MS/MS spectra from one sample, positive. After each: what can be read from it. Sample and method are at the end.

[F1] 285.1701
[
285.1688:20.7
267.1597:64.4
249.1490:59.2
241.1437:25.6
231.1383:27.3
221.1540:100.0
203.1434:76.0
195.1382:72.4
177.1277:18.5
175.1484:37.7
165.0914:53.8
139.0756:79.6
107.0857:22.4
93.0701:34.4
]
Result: The ion is C15H25O5+. It comes off at 6.0 min.
Peak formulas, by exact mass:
m/z 93.0701 C7H9+
m/z 107.0857 C8H11+
m/z 139.0756 C8H11O2+
m/z 165.0914 C10H13O2+
m/z 175.1484 C13H19+
m/z 177.1277 C12H17O+
m/z 195.1382 C12H19O2+ (C3H6O3 lost)
m/z 203.1434 C14H19O+ (CH6O4 lost)
m/z 221.1540 C14H21O2+ (CH2O2 + H2O lost)
m/z 231.1383 C15H19O2+ (3 H2O lost)
m/z 241.1437 C13H21O4+ (C2H4O lost)
m/z 249.1490 C15H21O3+ (2 H2O lost)
m/z 267.1597 C15H23O4+ (H2O lost)
m/z 285.1688 precursor

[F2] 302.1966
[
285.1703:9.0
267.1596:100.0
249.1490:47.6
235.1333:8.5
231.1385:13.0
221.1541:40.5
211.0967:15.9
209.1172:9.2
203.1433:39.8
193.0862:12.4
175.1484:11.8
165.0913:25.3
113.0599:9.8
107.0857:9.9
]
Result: C15H28NO5+; most likely C15H24O5 as [M+NH4]+. No structure assigned. It comes off at 6.0 min.
Peak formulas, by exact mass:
m/z 107.0857 C8H11+
m/z 113.0599 C6H9O2+
m/z 165.0913 C10H13O2+
m/z 175.1484 C13H19+
m/z 203.1433 C14H19O+ (CH9NO4 lost)
m/z 209.1172 C12H17O3+ (C3H11NO2 lost)
m/z 221.1541 C14H21O2+ (CH7NO3 lost)
m/z 231.1385 C15H19O2+ (H9NO3 lost)
m/z 235.1333 C14H19O3+ (CH9NO2 lost)
m/z 249.1490 C15H21O3+ (2 H2O + NH3 lost)
m/z 267.1596 C15H23O4+ (H2O + NH3 lost)
m/z 285.1703 C15H25O5+ (NH3 lost)

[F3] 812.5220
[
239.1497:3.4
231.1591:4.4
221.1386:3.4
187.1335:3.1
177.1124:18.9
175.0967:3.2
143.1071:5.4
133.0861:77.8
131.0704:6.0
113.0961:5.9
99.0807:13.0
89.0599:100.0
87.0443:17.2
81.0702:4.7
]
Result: C36H78NO18+; most likely C36H74O18 as [M+NH4]+. No structure assigned. It comes off at 6.1 min.
Chance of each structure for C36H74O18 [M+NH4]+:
CCC(COCCOCCOCCOCCOCCO)(COCCOCCOCCOCCOCCO)COCCOCCOCCOCCOCCO: 0.30
CCC(COCCOCCOCCOCCO)(COCCOCCOCCOCCO)COCCOCCOCCOCCOCCOCCOCCO (in silico): 0.05
CCC(CO)(COCCOCCOCCOCCOCCOCCOCCO)COCCOCCOCCOCCOCCOCCOCCOCCO (in silico): 0.04
other: 0.61
Peak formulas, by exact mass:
m/z 81.0702 C6H9+
m/z 87.0443 C4H7O2+
m/z 89.0599 C4H9O2+
m/z 99.0807 C6H11O+
m/z 113.0961 C7H13O+
m/z 131.0704 C6H11O3+
m/z 133.0861 C6H13O3+
m/z 143.1071 C8H15O2+
m/z 177.1124 C8H17O4+
m/z 231.1591 C12H23O4+

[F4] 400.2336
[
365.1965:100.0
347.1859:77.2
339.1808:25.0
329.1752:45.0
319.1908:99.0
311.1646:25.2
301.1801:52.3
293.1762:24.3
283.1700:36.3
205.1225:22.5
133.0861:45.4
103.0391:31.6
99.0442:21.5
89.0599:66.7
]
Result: C20H34NO7+; most likely C20H30O7 as [M+NH4]+. No structure assigned. It comes off at 6.1 min.
Peak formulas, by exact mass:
m/z 89.0599 C4H9O2+
m/z 99.0442 C5H7O2+
m/z 103.0391 C4H7O3+
m/z 133.0861 C6H13O3+
m/z 205.1225 C13H17O2+
m/z 283.1700 C19H23O2+
m/z 301.1801 C19H25O3+ (CH9NO4 lost)
m/z 311.1646 C20H23O3+ (H11NO4 lost)
m/z 319.1908 C19H27O4+ (CH7NO3 lost)
m/z 329.1752 C20H25O4+ (H9NO3 lost)
m/z 339.1808 C18H27O6+ (C2H7NO lost)
m/z 347.1859 C20H27O5+ (2 H2O + NH3 lost)
m/z 365.1965 C20H29O6+ (H2O + NH3 lost)

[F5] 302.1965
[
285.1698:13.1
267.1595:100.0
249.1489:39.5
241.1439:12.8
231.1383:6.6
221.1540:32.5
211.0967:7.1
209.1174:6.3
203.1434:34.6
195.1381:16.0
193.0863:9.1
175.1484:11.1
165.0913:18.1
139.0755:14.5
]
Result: The ion is C15H28NO5+. It comes off at 6.1 min.
Peak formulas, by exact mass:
m/z 139.0755 C8H11O2+
m/z 165.0913 C10H13O2+
m/z 175.1484 C13H19+
m/z 195.1381 C12H19O2+
m/z 203.1434 C14H19O+ (CH9NO4 lost)
m/z 209.1174 C12H17O3+ (C3H11NO2 lost)
m/z 221.1540 C14H21O2+ (CH7NO3 lost)
m/z 231.1383 C15H19O2+ (H9NO3 lost)
m/z 241.1439 C13H21O4+ (C2H7NO lost)
m/z 249.1489 C15H21O3+ (2 H2O + NH3 lost)
m/z 267.1595 C15H23O4+ (H2O + NH3 lost)
m/z 285.1698 C15H25O5+ (NH3 lost)

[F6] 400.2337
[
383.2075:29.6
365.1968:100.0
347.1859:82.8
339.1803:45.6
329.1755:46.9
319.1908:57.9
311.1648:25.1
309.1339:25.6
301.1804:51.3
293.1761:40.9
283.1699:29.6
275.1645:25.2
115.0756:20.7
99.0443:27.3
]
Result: C20H34NO7+; most likely C20H30O7 as [M+NH4]+. No structure assigned. It comes off at 6.2 min.
Peak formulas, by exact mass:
m/z 99.0443 C5H7O2+
m/z 115.0756 C6H11O2+
m/z 275.1645 C17H23O3+
m/z 283.1699 C19H23O2+
m/z 293.1761 C17H25O4+
m/z 301.1804 C19H25O3+ (CH9NO4 lost)
m/z 311.1648 C20H23O3+ (H11NO4 lost)
m/z 319.1908 C19H27O4+ (CH7NO3 lost)
m/z 329.1755 C20H25O4+ (H9NO3 lost)
m/z 339.1803 C18H27O6+ (C2H7NO lost)
m/z 347.1859 C20H27O5+ (2 H2O + NH3 lost)
m/z 365.1968 C20H29O6+ (H2O + NH3 lost)
m/z 383.2075 C20H31O7+ (NH3 lost)

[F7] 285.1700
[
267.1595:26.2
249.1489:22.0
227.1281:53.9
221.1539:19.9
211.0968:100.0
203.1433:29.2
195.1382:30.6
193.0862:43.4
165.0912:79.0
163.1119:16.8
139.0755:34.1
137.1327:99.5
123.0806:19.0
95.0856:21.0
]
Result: The ion is C15H25O5+. It comes off at 6.2 min.
Peak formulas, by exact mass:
m/z 95.0856 C7H11+
m/z 123.0806 C8H11O+
m/z 137.1327 C10H17+
m/z 139.0755 C8H11O2+
m/z 163.1119 C11H15O+
m/z 165.0912 C10H13O2+
m/z 195.1382 C12H19O2+ (C3H6O3 lost)
m/z 203.1433 C14H19O+ (CH6O4 lost)
m/z 211.0968 C11H15O4+ (C4H10O lost)
m/z 221.1539 C14H21O2+ (CH2O2 + H2O lost)
m/z 227.1281 C12H19O4+ (C3H6O lost)
m/z 249.1489 C15H21O3+ (2 H2O lost)
m/z 267.1595 C15H23O4+ (H2O lost)

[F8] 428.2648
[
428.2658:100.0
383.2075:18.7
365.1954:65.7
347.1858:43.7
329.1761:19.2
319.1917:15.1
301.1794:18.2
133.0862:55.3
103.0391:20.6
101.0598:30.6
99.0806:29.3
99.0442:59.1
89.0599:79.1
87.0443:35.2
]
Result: Tentative composition C22H38NO7+. It comes off at 6.2 min.
Peak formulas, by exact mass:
m/z 87.0443 C4H7O2+
m/z 89.0599 C4H9O2+
m/z 99.0442 C5H7O2+
m/z 99.0806 C6H11O+
m/z 101.0598 C5H9O2+
m/z 103.0391 C4H7O3+
m/z 133.0862 C6H13O3+
m/z 301.1794 C19H25O3+
m/z 319.1917 C19H27O4+
m/z 329.1761 C20H25O4+ (C2H13NO3 lost)
m/z 347.1858 C20H27O5+ (C2H11NO2 lost)
m/z 365.1954 C20H29O6+ (C2H9NO lost)
m/z 383.2075 C20H31O7+ (C2H7N lost)
m/z 428.2658 precursor

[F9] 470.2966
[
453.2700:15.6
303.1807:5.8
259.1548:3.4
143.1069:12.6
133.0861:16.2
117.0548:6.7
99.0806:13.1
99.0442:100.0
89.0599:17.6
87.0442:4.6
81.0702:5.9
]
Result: C21H44NO10+; most likely C21H40O10 as [M+NH4]+. No structure assigned. It comes off at 6.3 min.
Peak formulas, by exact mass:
m/z 81.0702 C6H9+
m/z 87.0442 C4H7O2+
m/z 89.0599 C4H9O2+
m/z 99.0442 C5H7O2+
m/z 99.0806 C6H11O+
m/z 117.0548 C5H9O3+
m/z 133.0861 C6H13O3+
m/z 143.1069 C8H15O2+
m/z 453.2700 C21H41O10+ (NH3 lost)

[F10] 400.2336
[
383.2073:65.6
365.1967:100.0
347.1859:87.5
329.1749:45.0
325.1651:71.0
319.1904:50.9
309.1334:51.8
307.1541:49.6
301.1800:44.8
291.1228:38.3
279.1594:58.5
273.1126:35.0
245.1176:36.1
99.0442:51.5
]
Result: C20H34NO7+; most likely C20H30O7 as [M+NH4]+. No structure assigned. It comes off at 6.4 min.
Peak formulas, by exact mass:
m/z 99.0442 C5H7O2+
m/z 279.1594 C16H23O4+
m/z 301.1800 C19H25O3+ (CH9NO4 lost)
m/z 307.1541 C17H23O5+ (C3H11NO2 lost)
m/z 319.1904 C19H27O4+ (CH7NO3 lost)
m/z 325.1651 C17H25O6+ (C3H9NO lost)
m/z 329.1749 C20H25O4+ (H9NO3 lost)
m/z 347.1859 C20H27O5+ (2 H2O + NH3 lost)
m/z 365.1967 C20H29O6+ (H2O + NH3 lost)
m/z 383.2073 C20H31O7+ (NH3 lost)

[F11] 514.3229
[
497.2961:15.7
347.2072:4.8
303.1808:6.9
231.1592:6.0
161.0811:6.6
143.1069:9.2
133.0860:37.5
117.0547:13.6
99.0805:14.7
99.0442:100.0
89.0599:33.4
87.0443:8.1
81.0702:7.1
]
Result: C23H48NO11+; most likely C23H44O11 as [M+NH4]+. No structure assigned. It comes off at 6.4 min.
Peak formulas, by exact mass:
m/z 81.0702 C6H9+
m/z 87.0443 C4H7O2+
m/z 89.0599 C4H9O2+
m/z 99.0442 C5H7O2+
m/z 99.0805 C6H11O+
m/z 117.0547 C5H9O3+
m/z 133.0860 C6H13O3+
m/z 143.1069 C8H15O2+
m/z 161.0811 C7H13O4+
m/z 231.1592 C12H23O4+
m/z 497.2961 C23H45O11+ (NH3 lost)

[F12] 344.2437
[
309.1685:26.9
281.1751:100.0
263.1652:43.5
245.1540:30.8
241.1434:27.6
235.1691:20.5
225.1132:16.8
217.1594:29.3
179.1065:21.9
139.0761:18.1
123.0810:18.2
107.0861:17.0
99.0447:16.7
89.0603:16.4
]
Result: C18H34NO5+; most likely C18H30O5 as [M+NH4]+. No structure assigned. It comes off at 6.4 min.
Peak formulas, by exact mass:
m/z 99.0447 C5H7O2+
m/z 107.0861 C8H11+
m/z 123.0810 C8H11O+
m/z 139.0761 C8H11O2+
m/z 179.1065 C11H15O2+
m/z 217.1594 C15H21O+
m/z 235.1691 C15H23O2+
m/z 241.1434 C13H21O4+
m/z 245.1540 C16H21O2+ (C2H13NO3 lost)
m/z 263.1652 C16H23O3+ (C2H11NO2 lost)
m/z 281.1751 C16H25O4+ (C2H9NO lost)

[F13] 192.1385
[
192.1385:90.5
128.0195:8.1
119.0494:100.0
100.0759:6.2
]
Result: The ion is C12H18NO+. Class: Benzene and substituted derivatives. It comes off at 6.5 min.
Peak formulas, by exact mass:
m/z 100.0759 C5H10NO+ (C7H8 lost)
m/z 119.0494 C8H7O+ (C4H11N lost)
m/z 192.1385 precursor

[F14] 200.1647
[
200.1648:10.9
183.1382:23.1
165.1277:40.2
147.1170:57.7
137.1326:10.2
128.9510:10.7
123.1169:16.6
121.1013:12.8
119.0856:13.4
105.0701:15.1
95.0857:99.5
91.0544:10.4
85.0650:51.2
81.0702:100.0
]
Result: The ion is C11H22NO2+. It comes off at 6.5 min.
Peak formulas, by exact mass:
m/z 81.0702 C6H9+
m/z 85.0650 C5H9O+
m/z 91.0544 C7H7+
m/z 95.0857 C7H11+
m/z 105.0701 C8H9+ (C3H13NO2 lost)
m/z 119.0856 C9H11+ (C2H11NO2 lost)
m/z 121.1013 C9H13+ (C2H9NO2 lost)
m/z 123.1169 C9H15+ (C2H7NO2 lost)
m/z 137.1326 C10H17+ (CH5NO2 lost)
m/z 147.1170 C11H15+ (2 H2O + NH3 lost)
m/z 165.1277 C11H17O+ (H2O + NH3 lost)
m/z 183.1382 C11H19O2+ (NH3 lost)
m/z 200.1648 precursor

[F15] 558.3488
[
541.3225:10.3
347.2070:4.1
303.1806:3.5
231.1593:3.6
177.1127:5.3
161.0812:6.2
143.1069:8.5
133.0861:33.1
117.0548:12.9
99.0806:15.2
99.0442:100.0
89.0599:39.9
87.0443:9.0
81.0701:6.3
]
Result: C25H52NO12+; most likely C25H48O12 as [M+NH4]+. No structure assigned. It comes off at 6.5 min.
Peak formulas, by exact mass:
m/z 81.0701 C6H9+
m/z 87.0443 C4H7O2+
m/z 89.0599 C4H9O2+
m/z 99.0442 C5H7O2+
m/z 99.0806 C6H11O+
m/z 117.0548 C5H9O3+
m/z 133.0861 C6H13O3+
m/z 143.1069 C8H15O2+
m/z 161.0812 C7H13O4+
m/z 177.1127 C8H17O4+
m/z 541.3225 C25H49O12+ (NH3 lost)

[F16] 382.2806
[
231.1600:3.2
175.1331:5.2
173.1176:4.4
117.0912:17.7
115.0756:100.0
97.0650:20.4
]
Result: C18H40NO7+; most likely C18H36O7 as [M+NH4]+. No structure assigned. It comes off at 6.6 min.
Chance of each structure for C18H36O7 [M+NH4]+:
CC(O)COC(C)COC(C)COC(C)COC(C)COCC1CO1 (in silico): 0.07
CC(O)COC(C)COCC(C)OCC(C)OCC1COC(C)(C)O1: 0.04
CC(=O)COCC(C)OCC(C)OCC(C)OCC(C)OCC(C)O (in silico): 0.03
other: 0.86
Peak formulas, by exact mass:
m/z 97.0650 C6H9O+
m/z 115.0756 C6H11O2+
m/z 117.0912 C6H13O2+
m/z 173.1176 C9H17O3+
m/z 175.1331 C9H19O3+

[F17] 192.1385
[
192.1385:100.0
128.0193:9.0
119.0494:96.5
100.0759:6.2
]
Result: The ion is C12H18NO+. It comes off at 6.6 min.
Peak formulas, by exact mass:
m/z 100.0759 C5H10NO+ (C7H8 lost)
m/z 119.0494 C8H7O+ (C4H11N lost)
m/z 192.1385 precursor

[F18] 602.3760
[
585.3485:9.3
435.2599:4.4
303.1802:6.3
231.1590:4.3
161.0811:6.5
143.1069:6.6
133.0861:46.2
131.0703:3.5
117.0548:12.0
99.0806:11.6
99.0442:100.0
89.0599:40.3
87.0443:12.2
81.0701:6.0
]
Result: C27H56NO13+; most likely C27H52O13 as [M+NH4]+. No structure assigned. It comes off at 6.6 min.
Peak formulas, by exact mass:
m/z 81.0701 C6H9+
m/z 87.0443 C4H7O2+
m/z 89.0599 C4H9O2+
m/z 99.0442 C5H7O2+
m/z 99.0806 C6H11O+
m/z 117.0548 C5H9O3+
m/z 133.0861 C6H13O3+
m/z 143.1069 C8H15O2+
m/z 161.0811 C7H13O4+
m/z 231.1590 C12H23O4+
m/z 303.1802 C15H27O6+
m/z 585.3485 C27H53O13+ (NH3 lost)

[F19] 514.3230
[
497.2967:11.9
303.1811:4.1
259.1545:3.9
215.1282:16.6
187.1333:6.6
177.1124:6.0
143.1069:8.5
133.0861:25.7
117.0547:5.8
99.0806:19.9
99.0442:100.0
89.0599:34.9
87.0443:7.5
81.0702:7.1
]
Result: C23H48NO11+; most likely C23H44O11 as [M+NH4]+. No structure assigned. It comes off at 6.6 min.
Peak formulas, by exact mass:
m/z 81.0702 C6H9+
m/z 87.0443 C4H7O2+
m/z 89.0599 C4H9O2+
m/z 99.0442 C5H7O2+
m/z 99.0806 C6H11O+
m/z 117.0547 C5H9O3+
m/z 133.0861 C6H13O3+
m/z 143.1069 C8H15O2+
m/z 177.1124 C8H17O4+
m/z 187.1333 C10H19O3+
m/z 215.1282 C11H19O4+
m/z 497.2967 C23H45O11+ (NH3 lost)

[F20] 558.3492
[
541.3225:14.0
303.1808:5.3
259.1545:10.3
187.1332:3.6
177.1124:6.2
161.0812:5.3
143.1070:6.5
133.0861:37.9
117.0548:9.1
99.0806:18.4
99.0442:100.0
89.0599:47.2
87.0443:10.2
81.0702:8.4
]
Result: C25H52NO12+; most likely C25H48O12 as [M+NH4]+. No structure assigned. It comes off at 6.6 min.
Peak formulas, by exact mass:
m/z 81.0702 C6H9+
m/z 87.0443 C4H7O2+
m/z 89.0599 C4H9O2+
m/z 99.0442 C5H7O2+
m/z 99.0806 C6H11O+
m/z 117.0548 C5H9O3+
m/z 133.0861 C6H13O3+
m/z 143.1070 C8H15O2+
m/z 161.0812 C7H13O4+
m/z 177.1124 C8H17O4+
m/z 259.1545 C13H23O5+
m/z 303.1808 C15H27O6+
m/z 541.3225 C25H49O12+ (NH3 lost)

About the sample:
Source given for the study: environmental samples
MS platform: Q Exactive
Preparation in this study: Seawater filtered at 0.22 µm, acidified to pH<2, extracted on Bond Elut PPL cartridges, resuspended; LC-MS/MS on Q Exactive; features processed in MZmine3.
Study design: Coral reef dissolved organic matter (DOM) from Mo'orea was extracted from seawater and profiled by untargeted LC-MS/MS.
Method: Q Exactive LC-MS/MS, PPL extract
Setting: coral reef, Mo'orea
Material: seawater DOM (PPL extract)
Title: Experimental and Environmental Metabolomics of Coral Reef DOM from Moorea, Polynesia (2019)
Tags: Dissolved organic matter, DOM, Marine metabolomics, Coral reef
